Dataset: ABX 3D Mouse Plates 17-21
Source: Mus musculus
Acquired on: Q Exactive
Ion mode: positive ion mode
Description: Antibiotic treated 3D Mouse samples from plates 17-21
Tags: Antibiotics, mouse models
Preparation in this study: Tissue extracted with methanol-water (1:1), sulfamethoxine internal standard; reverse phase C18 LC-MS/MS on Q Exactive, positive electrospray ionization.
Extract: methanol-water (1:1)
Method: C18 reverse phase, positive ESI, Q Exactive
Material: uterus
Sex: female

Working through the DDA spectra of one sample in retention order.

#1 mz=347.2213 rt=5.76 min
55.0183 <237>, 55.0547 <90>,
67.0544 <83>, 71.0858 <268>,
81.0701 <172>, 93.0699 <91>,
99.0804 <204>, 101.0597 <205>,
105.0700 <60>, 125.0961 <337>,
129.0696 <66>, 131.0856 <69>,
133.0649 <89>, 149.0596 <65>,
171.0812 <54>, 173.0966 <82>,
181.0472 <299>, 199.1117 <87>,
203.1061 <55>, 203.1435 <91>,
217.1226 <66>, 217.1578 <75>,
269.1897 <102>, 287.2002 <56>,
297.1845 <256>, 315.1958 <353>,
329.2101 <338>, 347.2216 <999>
Ion formula C21H31O4+; adduct and structure open. (p = 0.99).
Peak formulas, by exact mass: 55.0183 C3H3O+ | 55.0547 C4H7+ | 67.0544 C5H7+ | 71.0858 C5H11+ | 81.0701 C6H9+ | 93.0699 C7H9+ | 99.0804 C6H11O+ | 101.0597 C5H9O2+ | 105.0700 C8H9+ | 125.0961 C8H13O+ | 129.0696 C10H9+ | 131.0856 C10H11+ | 133.0649 C9H9O+ | 149.0596 C9H9O2+ (C12H22O2 lost) | 171.0812 C12H11O+ (C9H20O3 lost) | 173.0966 C12H13O+ (C9H18O3 lost) | 199.1117 C14H15O+ (C7H16O3 lost) | 203.1061 C13H15O2+ (C8H16O2 lost) | 203.1435 C14H19O+ (C7H12O3 lost) | 217.1226 C14H17O2+ (C7H14O2 lost) | 217.1578 C15H21O+ (C6H10O3 lost) | 269.1897 C19H25O+ (C2H6O3 lost) | 287.2002 C19H27O2+ (C2H4O2 lost) | 297.1845 C20H25O2+ (CH6O2 lost) | 315.1958 C20H27O3+ (CH4O lost) | 329.2101 C21H29O3+ (H2O lost) | 347.2216 C21H31O4+ precursor
Structure candidates, most likely first: 0.11 CCCCCC(=O)C=CC1C(O)CC(=O)C1CC=CCCCC(=O)OC as [M+H-H2O]+ | 0.06 CCCCCC(=O)C=CC1C=CC(=O)C1CC=CCCCC(=O)OC as [M+H]+ (in silico) | 0.83 none of these

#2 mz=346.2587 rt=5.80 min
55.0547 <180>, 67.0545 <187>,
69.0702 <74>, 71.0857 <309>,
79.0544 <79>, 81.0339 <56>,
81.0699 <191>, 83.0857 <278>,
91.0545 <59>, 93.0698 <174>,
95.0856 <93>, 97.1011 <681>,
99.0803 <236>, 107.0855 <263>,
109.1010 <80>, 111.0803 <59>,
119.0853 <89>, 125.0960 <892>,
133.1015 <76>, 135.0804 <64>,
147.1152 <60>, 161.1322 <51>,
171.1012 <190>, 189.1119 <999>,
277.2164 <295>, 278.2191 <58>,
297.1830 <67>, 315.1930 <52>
Ion formula C18H36NO5+; adduct and structure open. (p = 0.91).
Peak formulas, by exact mass: 55.0547 C4H7+ | 67.0545 C5H7+ | 69.0702 C5H9+ | 71.0857 C5H11+ | 79.0544 C6H7+ | 81.0339 C5H5O+ | 81.0699 C6H9+ | 83.0857 C6H11+ | 91.0545 C7H7+ | 93.0698 C7H9+ | 95.0856 C7H11+ | 97.1011 C7H13+ | 99.0803 C6H11O+ | 107.0855 C8H11+ | 109.1010 C8H13+ | 111.0803 C7H11O+ | 119.0853 C9H11+ | 125.0960 C8H13O+ | 133.1015 C10H13+ | 135.0804 C9H11O+ | 161.1322 C12H17+ (C6H19NO5 lost) | 171.1012 C9H15O3+ (C9H21NO2 lost) | 189.1119 C9H17O4+ (C9H19NO lost)

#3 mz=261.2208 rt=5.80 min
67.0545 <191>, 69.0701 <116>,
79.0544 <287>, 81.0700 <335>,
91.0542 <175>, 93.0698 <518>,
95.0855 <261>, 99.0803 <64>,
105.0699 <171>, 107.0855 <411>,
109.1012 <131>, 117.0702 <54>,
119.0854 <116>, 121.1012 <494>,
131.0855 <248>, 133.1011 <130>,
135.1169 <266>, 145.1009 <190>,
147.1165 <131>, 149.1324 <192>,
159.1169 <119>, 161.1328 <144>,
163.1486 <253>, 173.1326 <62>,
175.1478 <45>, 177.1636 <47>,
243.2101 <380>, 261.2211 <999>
Ion formula C18H29O+; adduct and structure open. (p = 1.00).
Peak formulas, by exact mass: 67.0545 C5H7+ (C13H22O lost) | 69.0701 C5H9+ (C13H20O lost) | 79.0544 C6H7+ (C12H22O lost) | 81.0700 C6H9+ (C12H20O lost) | 91.0542 C7H7+ (C11H22O lost) | 93.0698 C7H9+ (C11H20O lost) | 95.0855 C7H11+ (C11H18O lost) | 99.0803 C6H11O+ (C12H18 lost) | 105.0699 C8H9+ (C10H20O lost) | 107.0855 C8H11+ (C10H18O lost) | 109.1012 C8H13+ (C10H16O lost) | 117.0702 C9H9+ (C9H20O lost) | 119.0854 C9H11+ (C9H18O lost) | 121.1012 C9H13+ (C9H16O lost) | 131.0855 C10H11+ (C8H18O lost) | 133.1011 C10H13+ (C8H16O lost) | 135.1169 C10H15+ (C8H14O lost) | 145.1009 C11H13+ (C7H16O lost) | 147.1165 C11H15+ (C7H14O lost) | 149.1324 C11H17+ (C7H12O lost) | 159.1169 C12H15+ (C6H14O lost) | 161.1328 C12H17+ (C6H12O lost) | 163.1486 C12H19+ (C6H10O lost) | 173.1326 C13H17+ (C5H12O lost) | 175.1478 C13H19+ (C5H10O lost) | 177.1636 C13H21+ (C5H8O lost) | 243.2101 C18H27+ (H2O lost) | 261.2211 C18H29O+ precursor

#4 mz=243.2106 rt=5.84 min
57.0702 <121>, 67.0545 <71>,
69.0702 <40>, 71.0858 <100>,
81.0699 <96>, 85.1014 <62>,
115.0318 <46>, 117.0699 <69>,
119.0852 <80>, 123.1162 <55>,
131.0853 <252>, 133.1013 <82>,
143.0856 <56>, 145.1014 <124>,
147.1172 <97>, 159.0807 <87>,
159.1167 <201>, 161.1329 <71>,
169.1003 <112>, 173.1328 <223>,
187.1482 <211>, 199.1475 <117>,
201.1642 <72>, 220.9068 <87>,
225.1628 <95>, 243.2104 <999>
Ion formula C18H27+; adduct and structure open. (p = 0.97).
Peak formulas, by exact mass: 57.0702 C4H9+ (C14H18 lost) | 67.0545 C5H7+ (C13H20 lost) | 69.0702 C5H9+ (C13H18 lost) | 71.0858 C5H11+ (C13H16 lost) | 81.0699 C6H9+ (C12H18 lost) | 85.1014 C6H13+ (C12H14 lost) | 117.0699 C9H9+ (C9H18 lost) | 119.0852 C9H11+ (C9H16 lost) | 123.1162 C9H15+ (C9H12 lost) | 131.0853 C10H11+ (C8H16 lost) | 133.1013 C10H13+ (C8H14 lost) | 143.0856 C11H11+ (C7H16 lost) | 145.1014 C11H13+ (C7H14 lost) | 147.1172 C11H15+ (C7H12 lost) | 159.1167 C12H15+ (C6H12 lost) | 161.1329 C12H17+ (C6H10 lost) | 173.1328 C13H17+ (C5H10 lost) | 187.1482 C14H19+ (C4H8 lost) | 199.1475 C15H19+ (C3H8 lost) | 201.1642 C15H21+ (C3H6 lost) | 243.2104 C18H27+ precursor
Structure candidates, most likely first: 0.08 octadeca-8,10-dien-6,12-diyne, CCCCCC#CC=CC=CC#CCCCCC as [M+H]+ | 0.03 octadeca-8,10-diynal, CCCCCCCC#CC#CCCCCCCC=O as [M+H-H2O]+ | 0.89 none of these

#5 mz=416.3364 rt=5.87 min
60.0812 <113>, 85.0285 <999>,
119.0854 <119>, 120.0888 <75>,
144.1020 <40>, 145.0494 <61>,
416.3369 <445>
CAR 16:0;O, C23H45NO5, [M+H]+; acylcarnitine by its class-specific fragments.
Peak formulas, by exact mass: 60.0812 C3H10N+ | 85.0285 C4H5O2+ | 119.0854 C9H11+ | 145.0494 C6H9O4+ | 416.3369 C23H46NO5+ precursor
